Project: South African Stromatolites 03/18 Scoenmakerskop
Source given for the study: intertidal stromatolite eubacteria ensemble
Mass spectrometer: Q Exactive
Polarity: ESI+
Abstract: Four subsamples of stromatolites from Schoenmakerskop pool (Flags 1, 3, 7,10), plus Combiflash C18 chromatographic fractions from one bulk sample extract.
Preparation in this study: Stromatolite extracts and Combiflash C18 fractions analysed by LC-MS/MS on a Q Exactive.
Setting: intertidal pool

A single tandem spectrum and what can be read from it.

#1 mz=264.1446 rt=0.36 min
vs [>70%]: 137.096 [C9H13O+]
s [30-70%]: 109.101 [C8H13+] 165.091 [C10H13O2+]
m [10-30%]: 95.086 [C7H11+] 109.065 [C7H9O+] 123.081 [C8H11O+] 147.081 [C10H11O+] 155.107 [C9H15O2+] 175.076 [C11H11O2+] 183.102 [C10H15O3+] 193.086 [C11H13O3+] 211.097 [C11H15O4+]
w [<10%]: 97.065 [C6H9O+] 119.086 [C9H11+] 121.102 [C9H13+] 125.060 [C7H9O2+] 151.076 [C9H11O2+] 201.112 [C10H17O4+]

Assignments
1 (264.1446): Composition C11H22NO6+; not identified further.
